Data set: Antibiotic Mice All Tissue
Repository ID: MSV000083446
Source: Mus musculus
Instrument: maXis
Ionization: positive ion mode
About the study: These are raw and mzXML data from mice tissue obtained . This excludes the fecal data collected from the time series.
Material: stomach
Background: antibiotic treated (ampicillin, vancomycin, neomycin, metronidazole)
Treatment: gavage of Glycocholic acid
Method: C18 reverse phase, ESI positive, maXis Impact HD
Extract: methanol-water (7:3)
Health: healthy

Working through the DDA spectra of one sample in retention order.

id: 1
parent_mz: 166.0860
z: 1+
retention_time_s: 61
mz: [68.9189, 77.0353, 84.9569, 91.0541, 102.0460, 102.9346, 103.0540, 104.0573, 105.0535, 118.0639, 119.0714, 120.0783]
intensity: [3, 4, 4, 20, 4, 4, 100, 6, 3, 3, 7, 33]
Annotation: Composition C9H12NO2+; not identified further.
Peak assignments: m/z 103.0540 C8H7+ loss of CH5NO2 | m/z 91.0541 C7H7+ loss of C2H5NO2

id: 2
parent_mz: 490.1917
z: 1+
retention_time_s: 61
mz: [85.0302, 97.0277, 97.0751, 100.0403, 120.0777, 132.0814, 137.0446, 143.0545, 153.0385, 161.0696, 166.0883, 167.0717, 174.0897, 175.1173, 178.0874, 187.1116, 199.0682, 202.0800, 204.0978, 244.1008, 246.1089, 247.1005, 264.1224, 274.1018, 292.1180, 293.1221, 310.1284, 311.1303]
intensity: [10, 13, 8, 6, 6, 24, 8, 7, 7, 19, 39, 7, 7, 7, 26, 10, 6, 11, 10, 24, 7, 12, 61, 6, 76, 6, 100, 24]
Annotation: C21H32NO12+; most likely C21H31NO12 as [M+H]+. No structure assigned.
Peak assignments: m/z 310.1284 C15H20NO6+ loss of C6H12O6 | m/z 292.1180 C15H18NO5+ loss of C6H14O7 | m/z 264.1224 C14H18NO4+ | m/z 244.1008 C7H18NO8+ | m/z 187.1116 C13H15O+ | m/z 178.0874 C10H12NO2+ | m/z 174.0897 C11H12NO+ | m/z 167.0717 C9H11O3+ | m/z 153.0385 C4H9O6+ | m/z 137.0446 C4H9O5+ | m/z 132.0814 C9H10N+ | m/z 100.0403 C4H6NO2+ | m/z 97.0277 C5H5O2+ | m/z 85.0302 C4H5O2+
Structure candidates for C21H31NO12 [M+H]+, most likely first: O=C(O)C(Cc1ccccc1)NCC1(O)OCC(O)C(OC2OC(CO)C(O)C(O)C2O)C1O: 0.24 | O=C(O)C(Cc1ccccc1)NCC1(O)OC(CO)C(OC2OC(CO)C(O)C(O)C2O)C1O (in silico): 0.06 | other: 0.70

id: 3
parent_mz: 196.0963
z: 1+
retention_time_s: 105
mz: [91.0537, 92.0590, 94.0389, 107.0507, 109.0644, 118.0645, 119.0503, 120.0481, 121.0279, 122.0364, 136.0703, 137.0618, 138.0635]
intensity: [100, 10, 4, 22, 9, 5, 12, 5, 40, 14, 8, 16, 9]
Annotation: Composition C10H14NO3+; not identified further.
Peak assignments: m/z 121.0279 C7H5O2+ loss of C3H9NO | m/z 119.0503 C8H7O+ loss of C2H7NO2 | m/z 118.0645 C8H8N+ loss of C2H6O3 | m/z 109.0644 C7H9O+ loss of C3H5NO2 | m/z 107.0507 C7H7O+ loss of C3H7NO2 | m/z 91.0537 C7H7+ loss of C3H7NO3

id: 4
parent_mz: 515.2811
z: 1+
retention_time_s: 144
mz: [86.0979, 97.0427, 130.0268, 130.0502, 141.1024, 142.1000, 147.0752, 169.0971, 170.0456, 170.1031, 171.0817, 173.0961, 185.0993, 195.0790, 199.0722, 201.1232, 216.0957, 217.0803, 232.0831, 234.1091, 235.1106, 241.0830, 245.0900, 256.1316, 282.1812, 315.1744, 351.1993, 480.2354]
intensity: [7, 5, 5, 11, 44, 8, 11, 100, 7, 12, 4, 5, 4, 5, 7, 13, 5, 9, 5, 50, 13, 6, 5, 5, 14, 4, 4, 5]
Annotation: C22H39N6O8+; most likely C22H38N6O8 as [M+H]+. No structure assigned. Class: Polypeptides.
Peak assignments: m/z 282.1812 C14H24N3O3+ | m/z 234.1091 C8H16N3O5+ | m/z 201.1232 C9H17N2O3+ | m/z 173.0961 C12H13O+ | m/z 169.0971 C8H13N2O2+ | m/z 141.1024 C7H13N2O+ | m/z 130.0502 C5H8NO3+ | m/z 86.0979 C5H12N+

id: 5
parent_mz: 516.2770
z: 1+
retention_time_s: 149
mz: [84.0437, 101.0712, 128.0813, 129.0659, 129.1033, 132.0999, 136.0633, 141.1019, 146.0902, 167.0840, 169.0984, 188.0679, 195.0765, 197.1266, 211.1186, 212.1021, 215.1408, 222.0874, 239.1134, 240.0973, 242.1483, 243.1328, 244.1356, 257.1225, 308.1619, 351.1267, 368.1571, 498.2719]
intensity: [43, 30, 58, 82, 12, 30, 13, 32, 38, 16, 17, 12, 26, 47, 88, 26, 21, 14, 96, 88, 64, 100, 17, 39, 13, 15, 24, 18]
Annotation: C21H38N7O8+; most likely C21H37N7O8 as [M+H]+. No structure assigned.
Peak assignments: m/z 498.2719 C21H36N7O7+ loss of H2O | m/z 351.1267 C10H19N6O8+ loss of C11H19N | m/z 222.0874 C10H12N3O3+ | m/z 212.1021 C9H14N3O3+ | m/z 195.0765 C9H11N2O3+ | m/z 169.0984 C8H13N2O2+ | m/z 167.0840 C13H11+ | m/z 141.1019 C7H13N2O+ | m/z 129.1033 C6H13N2O+ | m/z 129.0659 C5H9N2O2+ | m/z 128.0813 C5H10N3O+ | m/z 101.0712 C4H9N2O+ | m/z 84.0437 C4H6NO+
Structure candidates for C21H37N7O8 [M+H]+, most likely first: CC(C)CC(NC(=O)C(CCC(N)=O)NC(=O)C(CCC(N)=O)NC(=O)C(N)CCC(N)=O)C(=O)O (in silico): 0.09 | CCC(C)C(NC(=O)C(CCC(N)=O)NC(=O)C(CCC(N)=O)NC(=O)C(N)CCC(N)=O)C(=O)O (in silico): 0.07 | other: 0.84

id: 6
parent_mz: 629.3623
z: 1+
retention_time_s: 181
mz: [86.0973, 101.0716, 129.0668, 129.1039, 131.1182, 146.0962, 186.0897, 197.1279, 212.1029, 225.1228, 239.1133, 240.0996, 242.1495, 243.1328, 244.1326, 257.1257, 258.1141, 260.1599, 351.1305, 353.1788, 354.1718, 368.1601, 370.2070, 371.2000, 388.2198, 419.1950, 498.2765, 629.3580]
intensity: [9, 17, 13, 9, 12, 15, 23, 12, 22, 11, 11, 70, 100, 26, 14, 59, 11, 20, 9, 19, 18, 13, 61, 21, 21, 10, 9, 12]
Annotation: C27H49N8O9+; most likely C27H48N8O9 as [M+H]+. No structure assigned.
Peak assignments: m/z 629.3580 C27H49N8O9+ precursor | m/z 368.1601 C15H22N5O6+ | m/z 351.1305 C15H19N4O6+ | m/z 242.1495 C11H20N3O3+ | m/z 212.1029 C9H14N3O3+ | m/z 146.0962 C10H12N+ | m/z 131.1182 C6H15N2O+ | m/z 129.1039 C6H13N2O+ | m/z 129.0668 C5H9N2O2+ | m/z 101.0716 C4H9N2O+ | m/z 86.0973 C5H12N+

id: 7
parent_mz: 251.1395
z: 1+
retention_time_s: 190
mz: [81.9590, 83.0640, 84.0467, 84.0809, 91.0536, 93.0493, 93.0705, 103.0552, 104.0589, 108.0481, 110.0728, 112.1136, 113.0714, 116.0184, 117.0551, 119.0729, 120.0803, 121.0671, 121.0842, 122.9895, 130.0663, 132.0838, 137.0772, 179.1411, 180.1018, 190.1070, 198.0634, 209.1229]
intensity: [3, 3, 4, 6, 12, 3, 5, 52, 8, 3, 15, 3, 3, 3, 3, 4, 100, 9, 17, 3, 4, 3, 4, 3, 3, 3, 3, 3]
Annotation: C13H19N2O3+; most likely C13H18N2O3 as [M+H]+. No structure assigned.
Peak assignments: m/z 120.0803 C8H10N+ loss of C5H9NO3 | m/z 103.0552 C8H7+ loss of C5H12N2O3 | m/z 93.0705 C7H9+ loss of C6H10N2O3 | m/z 91.0536 C7H7+ loss of C6H12N2O3 | m/z 84.0809 C5H10N+ loss of C8H9NO3

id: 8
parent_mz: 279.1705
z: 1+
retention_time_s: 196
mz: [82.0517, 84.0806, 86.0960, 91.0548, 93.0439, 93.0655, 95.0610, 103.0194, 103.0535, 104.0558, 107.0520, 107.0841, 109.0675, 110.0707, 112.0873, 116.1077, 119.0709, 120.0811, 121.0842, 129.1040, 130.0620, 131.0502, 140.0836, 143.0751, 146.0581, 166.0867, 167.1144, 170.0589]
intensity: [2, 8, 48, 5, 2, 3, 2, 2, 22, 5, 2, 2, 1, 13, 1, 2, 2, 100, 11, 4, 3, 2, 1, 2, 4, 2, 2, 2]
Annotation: H-Ile-Phe, CCC(C)C(N)C(=O)NC(Cc1ccccc1)C(=O)O or a close isomer (C15H22N2O3, [M+H]+).
Peak assignments: m/z 120.0811 C8H10N+ loss of C7H13NO3 | m/z 103.0535 C8H7+ loss of C7H16N2O3 | m/z 91.0548 C7H7+ loss of C8H16N2O3 | m/z 86.0960 C5H12N+ loss of C10H11NO3 | m/z 84.0806 C5H10N+ loss of C10H13NO3
Structure candidates for C15H22N2O3 [M+H]+, most likely first: H-Phe-Leu-OH, CC(C)CC(NC(=O)C(N)Cc1ccccc1)C(=O)O: 0.13 | H-Ile-Phe, CCC(C)C(N)C(=O)NC(Cc1ccccc1)C(=O)O: 0.04 | Phenylalanylisoleucine, CCC(C)C(NC(=O)C(N)Cc1ccccc1)C(=O)O: 0.04 | other: 0.79

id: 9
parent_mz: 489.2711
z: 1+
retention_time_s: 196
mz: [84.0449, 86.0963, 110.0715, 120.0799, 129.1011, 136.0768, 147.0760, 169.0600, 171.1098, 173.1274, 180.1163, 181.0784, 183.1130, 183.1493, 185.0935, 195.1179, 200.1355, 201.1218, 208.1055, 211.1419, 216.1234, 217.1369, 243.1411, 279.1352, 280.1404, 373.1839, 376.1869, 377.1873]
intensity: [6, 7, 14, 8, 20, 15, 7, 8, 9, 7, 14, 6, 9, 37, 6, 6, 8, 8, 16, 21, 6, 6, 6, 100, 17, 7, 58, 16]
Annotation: C25H37N4O6+; most likely C25H36N4O6 as [M+H]+. No structure assigned. Class: Polypeptides.
Peak assignments: m/z 377.1873 C23H25N2O3+ loss of C2H12N2O3 | m/z 373.1839 C19H25N4O4+ loss of C6H12O2 | m/z 216.1234 C10H18NO4+ | m/z 201.1218 C9H17N2O3+ | m/z 195.1179 C15H15+ | m/z 185.0935 C8H13N2O3+ | m/z 183.1493 C10H19N2O+ | m/z 183.1130 C9H15N2O2+ | m/z 173.1274 C8H17N2O2+ | m/z 169.0600 C7H9N2O3+ | m/z 147.0760 C5H11N2O3+ | m/z 136.0768 C8H10NO+ | m/z 129.1011 C6H13N2O+ | m/z 120.0799 C8H10N+ | m/z 110.0715 C5H8N3+ | m/z 86.0963 C5H12N+ | m/z 84.0449 C4H6NO+
Structure candidates for C25H36N4O6 [M+H]+, most likely first: CCC(C)C(N)C(=O)N1CCCC1C(=O)N1CCCC1C(=O)NC(Cc1ccc(O)cc1)C(=O)O (in silico): 0.12 | CC(C)CC(N)C(=O)N1CCCC1C(=O)N1CCCC1C(=O)NC(Cc1ccc(O)cc1)C(=O)O (in silico): 0.08 | other: 0.80

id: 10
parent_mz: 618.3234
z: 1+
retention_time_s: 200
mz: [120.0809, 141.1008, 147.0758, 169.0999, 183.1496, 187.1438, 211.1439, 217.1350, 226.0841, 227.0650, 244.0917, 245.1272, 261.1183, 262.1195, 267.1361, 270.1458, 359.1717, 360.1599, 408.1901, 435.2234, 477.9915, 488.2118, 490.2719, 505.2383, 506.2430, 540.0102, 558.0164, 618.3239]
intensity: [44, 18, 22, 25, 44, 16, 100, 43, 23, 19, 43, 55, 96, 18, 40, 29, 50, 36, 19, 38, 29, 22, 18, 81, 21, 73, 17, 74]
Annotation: C29H44N7O8+; most likely C29H43N7O8 as [M+H]+. No structure assigned.
Peak assignments: m/z 618.3239 C29H44N7O8+ precursor | m/z 505.2383 C23H33N6O7+ loss of C6H11NO | m/z 488.2118 C23H30N5O7+ loss of C6H14N2O | m/z 360.1599 C12H22N7O6+ | m/z 217.1350 C13H17N2O+ | m/z 211.1439 C11H19N2O2+ | m/z 187.1438 C9H19N2O2+ | m/z 183.1496 C10H19N2O+ | m/z 169.0999 C13H13+ | m/z 147.0758 C5H11N2O3+ | m/z 120.0809 C8H10N+
Structure candidates for C29H43N7O8 [M+H]+, most likely first: CCC(C)C(N)C(=O)N1CCCC1C(=O)NC(Cc1ccccc1)C(=O)NC(CC(N)=O)C(=O)NC(CCC(N)=O)C(=O)O (in silico): 0.11 | other: 0.89

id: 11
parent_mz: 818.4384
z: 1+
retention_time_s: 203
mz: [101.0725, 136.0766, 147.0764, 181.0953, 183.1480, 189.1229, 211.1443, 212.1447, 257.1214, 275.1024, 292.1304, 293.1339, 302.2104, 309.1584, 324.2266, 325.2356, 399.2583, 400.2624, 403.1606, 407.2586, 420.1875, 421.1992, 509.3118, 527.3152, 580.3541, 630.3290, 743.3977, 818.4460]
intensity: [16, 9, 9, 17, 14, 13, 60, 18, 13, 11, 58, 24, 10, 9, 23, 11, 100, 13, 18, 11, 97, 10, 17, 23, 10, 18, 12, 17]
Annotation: C38H60N9O11+; most likely C38H59N9O11 as [M+H]+. No structure assigned.
Peak assignments: m/z 818.4460 C38H60N9O11+ precursor | m/z 743.3977 C37H55N6O10+ loss of CH5N3O | m/z 211.1443 C11H19N2O2+ | m/z 147.0764 C5H11N2O3+ | m/z 136.0766 C8H10NO+ | m/z 101.0725 C4H9N2O+

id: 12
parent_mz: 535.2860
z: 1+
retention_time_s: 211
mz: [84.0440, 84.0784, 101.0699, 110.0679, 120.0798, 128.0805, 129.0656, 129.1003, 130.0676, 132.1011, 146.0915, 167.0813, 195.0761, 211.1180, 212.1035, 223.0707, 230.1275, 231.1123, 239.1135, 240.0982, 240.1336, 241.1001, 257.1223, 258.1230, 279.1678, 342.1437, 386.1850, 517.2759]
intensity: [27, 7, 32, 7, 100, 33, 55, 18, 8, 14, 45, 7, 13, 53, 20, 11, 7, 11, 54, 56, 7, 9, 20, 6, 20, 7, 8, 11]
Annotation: C25H39N6O7+; most likely C25H38N6O7 as [M+H]+. No structure assigned.
Peak assignments: m/z 517.2759 C25H37N6O6+ loss of H2O | m/z 240.1336 C11H18N3O3+ | m/z 240.0982 C10H14N3O4+ | m/z 231.1123 C13H15N2O2+ | m/z 212.1035 C9H14N3O3+ | m/z 195.0761 C9H11N2O3+ | m/z 167.0813 C8H11N2O2+ | m/z 146.0915 C5H12N3O2+ | m/z 132.1011 C6H14NO2+ | m/z 129.0656 C5H9N2O2+ | m/z 120.0798 C8H10N+ | m/z 101.0699 C4H9N2O+ | m/z 84.0440 C4H6NO+
Structure candidates for C25H38N6O7 [M+H]+, most likely first: CCC(C)C(NC(=O)C(Cc1ccccc1)NC(=O)C(CCC(N)=O)NC(=O)C(N)CCC(N)=O)C(=O)O (in silico): 0.07 | CC(C)CC(NC(=O)C(Cc1ccccc1)NC(=O)C(CCC(N)=O)NC(=O)C(N)CCC(N)=O)C(=O)O (in silico): 0.07 | other: 0.86

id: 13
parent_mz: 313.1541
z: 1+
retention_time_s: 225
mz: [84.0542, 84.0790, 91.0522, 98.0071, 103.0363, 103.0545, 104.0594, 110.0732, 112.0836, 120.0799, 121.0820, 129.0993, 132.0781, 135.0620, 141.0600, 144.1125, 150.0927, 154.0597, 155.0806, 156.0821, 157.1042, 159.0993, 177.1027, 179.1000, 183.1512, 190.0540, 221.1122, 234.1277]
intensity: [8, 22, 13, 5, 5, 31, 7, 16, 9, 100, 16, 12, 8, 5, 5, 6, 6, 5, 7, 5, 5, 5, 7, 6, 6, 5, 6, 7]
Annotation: C18H21N2O3+; most likely C18H20N2O3 as [M+H]+. No structure assigned.
Peak assignments: m/z 234.1277 C17H16N+ loss of CH5NO3 | m/z 177.1027 C10H13N2O+ loss of C8H8O2 | m/z 156.0821 C11H10N+ loss of C7H11NO3 | m/z 155.0806 C7H11N2O2+ loss of C11H10O | m/z 150.0927 C9H12NO+ loss of C9H9NO2 | m/z 120.0799 C8H10N+ loss of C10H11NO3 | m/z 103.0545 C8H7+ | m/z 84.0790 C5H10N+
Structure candidates for C18H20N2O3 [M+H]+, most likely first: Phe-Phe, NC(Cc1ccccc1)C(=O)NC(Cc1ccccc1)C(=O)O: 0.28 | other: 0.72

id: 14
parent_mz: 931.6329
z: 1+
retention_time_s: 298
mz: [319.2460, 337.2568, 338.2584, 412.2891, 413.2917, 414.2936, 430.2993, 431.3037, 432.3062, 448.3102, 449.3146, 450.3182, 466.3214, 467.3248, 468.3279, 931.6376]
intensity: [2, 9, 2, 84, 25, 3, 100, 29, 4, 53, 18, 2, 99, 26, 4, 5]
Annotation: Composition C52H87N2O12+; not identified further.
Peak assignments: m/z 448.3102 C26H42NO5+ | m/z 337.2568 C17H37O6+

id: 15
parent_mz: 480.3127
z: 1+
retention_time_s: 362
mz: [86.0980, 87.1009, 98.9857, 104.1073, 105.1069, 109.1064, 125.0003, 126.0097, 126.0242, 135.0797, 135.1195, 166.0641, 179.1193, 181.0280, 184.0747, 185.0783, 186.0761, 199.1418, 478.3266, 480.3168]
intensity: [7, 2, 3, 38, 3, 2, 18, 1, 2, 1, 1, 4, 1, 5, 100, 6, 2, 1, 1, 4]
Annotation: C23H47NO7P+; most likely C23H46NO7P as [M+H]+. No structure assigned.
Peak assignments: m/z 125.0003 C2H6O4P+ | m/z 104.1073 C5H14NO+ | m/z 86.0980 C5H12N+

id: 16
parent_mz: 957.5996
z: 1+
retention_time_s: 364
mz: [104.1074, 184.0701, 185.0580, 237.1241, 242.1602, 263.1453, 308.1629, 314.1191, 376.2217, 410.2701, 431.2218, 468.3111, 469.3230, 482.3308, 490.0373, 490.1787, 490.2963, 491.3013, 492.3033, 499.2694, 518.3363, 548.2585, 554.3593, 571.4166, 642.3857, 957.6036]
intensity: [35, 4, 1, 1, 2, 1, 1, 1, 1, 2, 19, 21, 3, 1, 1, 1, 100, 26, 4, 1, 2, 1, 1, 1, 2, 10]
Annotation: Composition C44H92N2NaO14P2+; not identified further.
Peak assignments: m/z 104.1074 C5H14NO+

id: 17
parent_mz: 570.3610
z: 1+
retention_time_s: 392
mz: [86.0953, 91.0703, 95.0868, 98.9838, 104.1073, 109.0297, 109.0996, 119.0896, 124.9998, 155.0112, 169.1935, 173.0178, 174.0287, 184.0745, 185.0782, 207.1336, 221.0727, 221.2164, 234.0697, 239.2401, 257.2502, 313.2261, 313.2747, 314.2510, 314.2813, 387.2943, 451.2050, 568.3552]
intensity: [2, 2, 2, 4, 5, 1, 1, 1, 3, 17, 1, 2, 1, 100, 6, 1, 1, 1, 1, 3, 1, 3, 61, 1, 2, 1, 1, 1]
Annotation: C30H53NO7P+; most likely C30H52NO7P as [M+H]+. No structure assigned.
Peak assignments: m/z 313.2747 C19H37O3+ | m/z 104.1073 C5H14NO+ | m/z 98.9838 H4O4P+

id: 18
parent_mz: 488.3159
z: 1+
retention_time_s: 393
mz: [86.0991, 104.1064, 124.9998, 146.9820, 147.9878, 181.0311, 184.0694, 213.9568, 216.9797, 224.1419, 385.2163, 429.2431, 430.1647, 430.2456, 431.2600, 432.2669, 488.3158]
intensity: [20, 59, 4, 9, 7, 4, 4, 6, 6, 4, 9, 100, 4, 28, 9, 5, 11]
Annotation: Composition C25H47NO6P+; not identified further. This ion alone may not settle the call.
Peak assignments: m/z 488.3158 C25H47NO6P+ precursor | m/z 429.2431 C22H38O6P+ loss of C3H9N | m/z 385.2163 C20H34O5P+ loss of C5H13NO | m/z 104.1064 C5H14NO+

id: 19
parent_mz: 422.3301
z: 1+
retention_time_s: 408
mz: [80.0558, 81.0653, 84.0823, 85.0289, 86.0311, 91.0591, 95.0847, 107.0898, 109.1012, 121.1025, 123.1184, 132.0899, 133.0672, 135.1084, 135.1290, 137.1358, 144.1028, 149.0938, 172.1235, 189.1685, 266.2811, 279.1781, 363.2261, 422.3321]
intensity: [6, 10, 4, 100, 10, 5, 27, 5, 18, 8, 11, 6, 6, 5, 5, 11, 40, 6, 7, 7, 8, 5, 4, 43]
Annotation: Composition C25H44NO4+; not identified further.
Peak assignments: m/z 266.2811 C18H36N+ loss of C7H8O4 | m/z 144.1028 C7H14NO2+ | m/z 123.1184 C9H15+ | m/z 121.1025 C9H13+ | m/z 109.1012 C8H13+ | m/z 95.0847 C7H11+ | m/z 85.0289 C4H5O2+ | m/z 84.0823 C5H10N+

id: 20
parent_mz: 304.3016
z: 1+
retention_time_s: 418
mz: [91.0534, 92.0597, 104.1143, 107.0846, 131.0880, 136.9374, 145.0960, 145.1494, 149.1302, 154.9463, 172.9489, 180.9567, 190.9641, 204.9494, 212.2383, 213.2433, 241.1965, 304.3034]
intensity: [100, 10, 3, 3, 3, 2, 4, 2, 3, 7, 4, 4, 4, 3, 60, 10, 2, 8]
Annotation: Benzododecinium, CCCCCCCCCCCC[N+](C)(C)Cc1ccccc1 or a close isomer (C21H38N, [M]+). Class: Benzene and substituted derivatives.
Peak assignments: m/z 304.3034 C21H38N+ precursor | m/z 212.2383 C14H30N+ loss of C7H8 | m/z 91.0534 C7H7+
Structure candidates for C21H38N [M]+, most likely first: Benzododecinium, CCCCCCCCCCCC[N+](C)(C)Cc1ccccc1: 0.94 | other: 0.06

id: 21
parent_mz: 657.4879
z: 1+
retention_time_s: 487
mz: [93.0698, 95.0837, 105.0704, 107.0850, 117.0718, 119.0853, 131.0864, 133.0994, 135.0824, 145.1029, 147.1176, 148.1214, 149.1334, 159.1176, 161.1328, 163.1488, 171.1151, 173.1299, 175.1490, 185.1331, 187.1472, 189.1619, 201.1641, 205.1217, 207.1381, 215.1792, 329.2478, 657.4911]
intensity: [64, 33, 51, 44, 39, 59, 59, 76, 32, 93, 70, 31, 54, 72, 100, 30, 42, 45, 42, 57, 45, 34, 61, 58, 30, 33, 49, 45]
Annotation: Composition C44H65O4+; not identified further.
Peak assignments: m/z 657.4911 C44H65O4+ precursor | m/z 329.2478 C22H33O2+ | m/z 215.1792 C16H23+ | m/z 207.1381 C13H19O2+ | m/z 205.1217 C13H17O2+ | m/z 201.1641 C15H21+ | m/z 189.1619 C14H21+ | m/z 187.1472 C14H19+ | m/z 185.1331 C14H17+ | m/z 175.1490 C13H19+ | m/z 171.1151 C13H15+ | m/z 163.1488 C12H19+ | m/z 161.1328 C12H17+ | m/z 159.1176 C12H15+ | m/z 149.1334 C11H17+ | m/z 147.1176 C11H15+ | m/z 145.1029 C11H13+ | m/z 135.0824 C9H11O+ | m/z 133.0994 C10H13+ | m/z 131.0864 C10H11+ | m/z 119.0853 C9H11+ | m/z 117.0718 C9H9+ | m/z 107.0850 C8H11+ | m/z 105.0704 C8H9+ | m/z 95.0837 C7H11+ | m/z 93.0698 C7H9+

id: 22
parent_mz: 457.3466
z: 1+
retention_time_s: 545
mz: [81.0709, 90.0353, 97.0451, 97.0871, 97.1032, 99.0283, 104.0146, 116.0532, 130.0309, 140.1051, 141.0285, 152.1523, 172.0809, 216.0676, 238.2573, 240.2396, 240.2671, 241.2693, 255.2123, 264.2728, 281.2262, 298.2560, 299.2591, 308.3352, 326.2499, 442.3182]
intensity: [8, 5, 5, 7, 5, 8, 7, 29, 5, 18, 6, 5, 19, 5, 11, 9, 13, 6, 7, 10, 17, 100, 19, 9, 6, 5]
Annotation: C25H49N2O3S+; most likely C25H48N2O3S as [M+H]+. No structure assigned.
Peak assignments: m/z 326.2499 C19H36NOS+ loss of C6H13NO2 | m/z 298.2560 C18H36NS+ loss of C7H13NO3 | m/z 255.2123 C16H31S+ | m/z 240.2671 C16H34N+ | m/z 172.0809 C8H14NOS+ | m/z 141.0285 C5H5N2O3+ | m/z 140.1051 C8H14NO+ | m/z 130.0309 C5H8NOS+ | m/z 116.0532 C5H10NS+ | m/z 90.0353 C6H4N+ | m/z 81.0709 C6H9+

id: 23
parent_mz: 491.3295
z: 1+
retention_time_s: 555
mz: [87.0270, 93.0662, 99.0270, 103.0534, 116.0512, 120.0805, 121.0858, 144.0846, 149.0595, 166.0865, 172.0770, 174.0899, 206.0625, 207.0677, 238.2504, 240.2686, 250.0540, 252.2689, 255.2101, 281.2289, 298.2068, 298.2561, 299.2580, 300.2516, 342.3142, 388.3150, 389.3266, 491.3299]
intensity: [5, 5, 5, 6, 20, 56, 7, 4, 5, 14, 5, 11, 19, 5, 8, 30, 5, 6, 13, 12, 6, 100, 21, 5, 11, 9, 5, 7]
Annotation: C28H47N2O3S+; most likely C28H46N2O3S as [M+H]+. No structure assigned.
Peak assignments: m/z 491.3299 C28H47N2O3S+ precursor | m/z 389.3266 C26H45S+ loss of C2H2N2O3 | m/z 342.3142 C24H40N+ loss of C4H7NO3S | m/z 300.2516 C17H34NO3+ loss of C11H13NS | m/z 255.2101 C19H27+ | m/z 252.2689 C17H34N+ | m/z 250.0540 C12H12NO3S+ | m/z 240.2686 C16H34N+ | m/z 238.2504 C16H32N+ | m/z 174.0899 C11H12NO+ | m/z 166.0865 C9H12NO2+ | m/z 149.0595 C9H9O2+ | m/z 144.0846 C7H14NS+ | m/z 120.0805 C8H10N+ | m/z 103.0534 C8H7+ | m/z 99.0270 C5H7S+ | m/z 93.0662 C2H9N2O2+ | m/z 87.0270 C4H7S+
Structure candidates for C28H46N2O3S [M+H]+, most likely first: CCCCCCCCCCCCCCCC1NC(C(=O)NC(Cc2ccccc2)C(=O)O)CS1 (in silico): 0.19 | other: 0.81
